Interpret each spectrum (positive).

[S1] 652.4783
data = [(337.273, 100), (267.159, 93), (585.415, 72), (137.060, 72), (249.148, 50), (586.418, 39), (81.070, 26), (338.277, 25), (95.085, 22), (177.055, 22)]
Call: C37H66NO8+; most likely C37H62O8 as [M+NH4]+. No structure assigned. Eluted at 356 s.
Assigned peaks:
585.415 C36H57O6+ loss of CH9NO2
337.273 C21H37O3+
267.159 C15H23O4+
249.148 C15H21O3+
177.055 C10H9O3+
137.060 C8H9O2+
95.085 C7H11+
81.070 C6H9+

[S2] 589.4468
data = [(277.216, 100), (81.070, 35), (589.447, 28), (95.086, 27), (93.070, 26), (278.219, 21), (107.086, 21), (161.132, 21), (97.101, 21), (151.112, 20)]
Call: Composition C36H61O6+; not identified further. Eluted at 338 s.
Assigned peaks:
589.447 C36H61O6+ (precursor)
277.216 C18H29O2+
161.132 C12H17+
151.112 C10H15O+
107.086 C8H11+
97.101 C7H13+
95.086 C7H11+
93.070 C7H9+
81.070 C6H9+

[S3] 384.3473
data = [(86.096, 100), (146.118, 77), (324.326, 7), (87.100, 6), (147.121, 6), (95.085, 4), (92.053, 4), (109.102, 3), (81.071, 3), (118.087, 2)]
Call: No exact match. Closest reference: Leu-C16:0, CCCCCCCCCCCCCCCC(=O)NC(CC(C)C)C(=O)O ([M+H]+ 370.3316), shifted by +14.0157 (+CH2). So [M+H]+ of C23H45NO3. Reads as one more CH2 (methylated form or homolog). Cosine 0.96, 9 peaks. Eluted at 356 s.
Assigned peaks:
146.118 C7H16NO2+
109.102 C8H13+
95.085 C7H11+
86.096 C5H12N+
81.071 C6H9+

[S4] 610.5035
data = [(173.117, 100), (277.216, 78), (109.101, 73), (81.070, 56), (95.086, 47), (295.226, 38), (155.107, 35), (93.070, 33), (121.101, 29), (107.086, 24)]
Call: C36H68NO6+; most likely C36H64O6 as [M+NH4]+. No structure assigned. Eluted at 361 s.
Assigned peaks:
295.226 C18H31O3+
277.216 C18H29O2+
173.117 C9H17O3+
155.107 C9H15O2+
121.101 C9H13+
109.101 C8H13+
107.086 C8H11+
95.086 C7H11+
93.070 C7H9+
81.070 C6H9+

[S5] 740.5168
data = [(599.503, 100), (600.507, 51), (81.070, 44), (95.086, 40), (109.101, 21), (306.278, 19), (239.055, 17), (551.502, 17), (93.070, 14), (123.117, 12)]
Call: C41H75NO8P+; most likely C41H74NO8P as [M+H]+. No structure assigned. Class: Glycerophospholipids. Eluted at 361 s.
Assigned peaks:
599.503 C39H67O4+
551.502 C35H67O4+
306.278 C20H36NO+
123.117 C9H15+
109.101 C8H13+
95.086 C7H11+
93.070 C7H9+
81.070 C6H9+

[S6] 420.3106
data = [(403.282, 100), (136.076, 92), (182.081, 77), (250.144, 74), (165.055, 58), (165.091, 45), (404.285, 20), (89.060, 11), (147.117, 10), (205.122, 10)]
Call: Composition C25H42NO4+; not identified further. Eluted at 331 s.
Assigned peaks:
403.282 C25H39O4+ loss of NH3
250.144 C14H20NO3+
205.122 C13H17O2+
182.081 C9H12NO3+
165.091 C10H13O2+
165.055 C9H9O3+
147.117 C11H15+
136.076 C8H10NO+

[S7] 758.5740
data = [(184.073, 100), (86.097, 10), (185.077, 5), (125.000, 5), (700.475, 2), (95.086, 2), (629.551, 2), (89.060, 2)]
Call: [M+H]+ of PC 34:2, C42H80NO8P. Eluted at 351 s.
Assigned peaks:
184.073 C5H15NO4P+
125.000 C2H6O4P+
86.097 C5H12N+

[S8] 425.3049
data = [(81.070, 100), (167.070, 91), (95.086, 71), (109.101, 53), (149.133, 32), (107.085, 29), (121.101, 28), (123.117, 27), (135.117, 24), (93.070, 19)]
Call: C28H41O3+; most likely C28H40O3 as [M+H]+. No structure assigned. Eluted at 363 s.
Candidates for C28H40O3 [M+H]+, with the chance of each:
COC1=CC(=O)C(C)=C(CC=C(C)CCC=C(C)CCC=C(C)CCC=C(C)C)C1=O: 0.45
COC1=CC(=O)C(CC=C(C)CCC=C(C)CCC=C(C)CCC=C(C)C)=C(C)C1=O (in silico): 0.03
something else: 0.52
Assigned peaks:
167.070 C9H11O3+
149.133 C11H17+
135.117 C10H15+
123.117 C9H15+
121.101 C9H13+
109.101 C8H13+
107.085 C8H11+
95.086 C7H11+
93.070 C7H9+
81.070 C6H9+

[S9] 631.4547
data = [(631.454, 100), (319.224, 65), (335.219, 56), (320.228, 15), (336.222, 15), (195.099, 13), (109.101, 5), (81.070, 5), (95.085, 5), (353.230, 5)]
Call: C36H64NaO7+; most likely C36H64O7 as [M+Na]+. No structure assigned. Eluted at 346 s.
Assigned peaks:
631.454 C36H64NaO7+ (precursor)
335.219 C18H32NaO4+
319.224 C18H32NaO3+
195.099 C9H16NaO3+
109.101 C8H13+
95.085 C7H11+
81.070 C6H9+

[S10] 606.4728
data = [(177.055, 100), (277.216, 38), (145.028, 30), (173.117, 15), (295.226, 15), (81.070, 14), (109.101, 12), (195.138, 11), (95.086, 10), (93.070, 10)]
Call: C36H64NO6+; most likely C36H60O6 as [M+NH4]+. No structure assigned. Eluted at 353 s.
Candidates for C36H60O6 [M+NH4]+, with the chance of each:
COc1cc(C=CC(=O)OCCCCCCCCCCCCCCCCCCCCCCCCCC(=O)O)ccc1O (in silico): 0.09
CCOC(=O)CCCCCCCCCCCCCCCCCCCCCCCOC(=O)C=Cc1ccc(O)c(OC)c1: 0.09
something else: 0.82
Assigned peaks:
295.226 C18H31O3+
277.216 C18H29O2+
195.138 C12H19O2+
177.055 C10H9O3+
173.117 C9H17O3+
145.028 C9H5O2+
109.101 C8H13+
95.086 C7H11+
93.070 C7H9+
81.070 C6H9+

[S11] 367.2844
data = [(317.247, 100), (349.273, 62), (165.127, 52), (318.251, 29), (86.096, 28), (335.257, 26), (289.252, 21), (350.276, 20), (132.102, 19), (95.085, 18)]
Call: Precursor ion composition C22H39O4+; no structure assigned. Eluted at 337 s.
Assigned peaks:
349.273 C22H37O3+ loss of H2O
335.257 C21H35O3+ loss of CH4O
317.247 C21H33O2+ loss of CH6O2
289.252 C20H33O+ loss of C2H6O3
165.127 C11H17O+
95.085 C7H11+

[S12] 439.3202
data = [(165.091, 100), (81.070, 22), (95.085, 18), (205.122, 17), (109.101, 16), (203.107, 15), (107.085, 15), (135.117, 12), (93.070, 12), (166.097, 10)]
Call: Composition C29H43O3+; not identified further. Eluted at 347 s.
Candidates, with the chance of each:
CC(=CCCC(C)=CCCC1(C)CCc2c(C)c(O)c(C)c(C)c2O1)CCC=C(CO)CO as [M+H-H2O]+: 0.15
CC(=CCCC(C)=CCCC1(C)CCc2c(C)c(O)c(C)c(C)c2O1)CCC=C1COC1 as [M+H]+: 0.04
CC(=CCCC(C)=CCCC(C)(O)CCc1c(C)c(O)c(C)c(C)c1O)CCC=C1COC1 as [M+H-H2O]+: 0.04
something else: 0.77
Assigned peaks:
205.122 C13H17O2+
203.107 C13H15O2+
165.091 C10H13O2+
135.117 C10H15+
109.101 C8H13+
107.085 C8H11+
95.085 C7H11+
93.070 C7H9+
81.070 C6H9+

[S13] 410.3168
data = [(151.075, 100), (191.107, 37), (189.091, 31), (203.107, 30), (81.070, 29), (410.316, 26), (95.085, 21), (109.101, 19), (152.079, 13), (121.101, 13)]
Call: Level 4: C28H42O2+. Eluted at 364 s.
Assigned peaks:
410.316 C28H42O2+ (precursor)
203.107 C13H15O2+
191.107 C12H15O2+
189.091 C12H13O2+
151.075 C9H11O2+
121.101 C9H13+
109.101 C8H13+
95.085 C7H11+
81.070 C6H9+

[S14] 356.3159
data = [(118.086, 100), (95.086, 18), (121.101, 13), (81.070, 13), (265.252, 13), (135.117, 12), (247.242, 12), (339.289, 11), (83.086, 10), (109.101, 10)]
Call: Composition C21H42NO3+; not identified further. Class: Carboxylic acids and derivatives. Eluted at 341 s.
Assigned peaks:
339.289 C21H39O3+ loss of NH3
265.252 C18H33O+ loss of C3H9NO2
247.242 C18H31+
135.117 C10H15+
121.101 C9H13+
118.086 C5H12NO2+
109.101 C8H13+
95.086 C7H11+
83.086 C6H11+
81.070 C6H9+

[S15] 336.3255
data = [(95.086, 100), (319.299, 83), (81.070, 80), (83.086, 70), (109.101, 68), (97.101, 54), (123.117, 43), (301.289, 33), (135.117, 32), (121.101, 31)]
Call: C22H42NO+; most likely C22H41NO as [M+H]+. No structure assigned. Eluted at 356 s.
Assigned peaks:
319.299 C22H39O+ loss of NH3
301.289 C22H37+ loss of H2O + NH3
135.117 C10H15+
123.117 C9H15+
121.101 C9H13+
109.101 C8H13+
97.101 C7H13+
95.086 C7H11+
83.086 C6H11+
81.070 C6H9+

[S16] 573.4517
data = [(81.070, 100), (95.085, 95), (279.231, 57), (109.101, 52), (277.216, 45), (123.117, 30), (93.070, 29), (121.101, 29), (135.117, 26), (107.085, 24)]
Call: Ion formula probably C36H61O5+. Eluted at 348 s.
Assigned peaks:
279.231 C18H31O2+
277.216 C18H29O2+
135.117 C10H15+
123.117 C9H15+
121.101 C9H13+
109.101 C8H13+
107.085 C8H11+
95.085 C7H11+
93.070 C7H9+
81.070 C6H9+

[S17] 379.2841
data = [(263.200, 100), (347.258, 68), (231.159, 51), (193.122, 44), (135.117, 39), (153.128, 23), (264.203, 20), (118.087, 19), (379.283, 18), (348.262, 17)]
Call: C23H39O4+; most likely C23H38O4 as [M+H]+. No structure assigned. Eluted at 352 s.
Assigned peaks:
379.283 C23H39O4+ (precursor)
347.258 C22H35O3+ loss of CH4O
263.200 C17H27O2+
231.159 C12H23O4+
193.122 C12H17O2+
153.128 C10H17O+
135.117 C10H15+

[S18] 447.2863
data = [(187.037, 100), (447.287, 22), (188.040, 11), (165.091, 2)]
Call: C28H40NaO3+; most likely C28H40O3 as [M+Na]+. No structure assigned. Eluted at 358 s.
Assigned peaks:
447.287 C28H40NaO3+ (precursor)
187.037 C9H8NaO3+

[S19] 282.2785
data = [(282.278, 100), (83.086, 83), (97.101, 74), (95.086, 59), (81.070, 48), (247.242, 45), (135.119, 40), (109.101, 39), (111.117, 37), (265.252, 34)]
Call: Composition C18H36NO+; not identified further. Possibly formed in the source. Eluted at 341 s.
Assigned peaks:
282.278 C18H36NO+ (precursor)
265.252 C18H33O+ loss of NH3
247.242 C18H31+ loss of H2O + NH3
111.117 C8H15+
109.101 C8H13+
97.101 C7H13+
95.086 C7H11+
83.086 C6H11+
81.070 C6H9+

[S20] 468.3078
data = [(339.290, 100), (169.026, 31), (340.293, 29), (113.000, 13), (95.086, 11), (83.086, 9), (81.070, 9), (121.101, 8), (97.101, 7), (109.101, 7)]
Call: C22H47NO7P+; most likely C22H43O7P as [M+NH4]+. No structure assigned. Eluted at 335 s.
Candidates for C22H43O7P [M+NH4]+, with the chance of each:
CCCCCCCCC=CCCCCCCCC(=O)OCC(O)COP(=O)(O)OC: 0.49
CCCCCCCCC=CCCCCCCCC(=O)OC(CO)COP(=O)(O)OC: 0.07
something else: 0.44
Assigned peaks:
339.290 C21H39O3+
169.026 C4H10O5P+
121.101 C9H13+
113.000 CH6O4P+
109.101 C8H13+
97.101 C7H13+
95.086 C7H11+
83.086 C6H11+
81.070 C6H9+

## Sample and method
Organism: Zea mays with Bacillus subtilis
Instrument: Q-Exactive
Preparation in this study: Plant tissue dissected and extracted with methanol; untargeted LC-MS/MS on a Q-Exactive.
Extract: methanol
Treatment: Bacillus subtilis inoculation
Material: corn plant tissue
Dataset: Corn-Bacillus Interaction V
Keywords: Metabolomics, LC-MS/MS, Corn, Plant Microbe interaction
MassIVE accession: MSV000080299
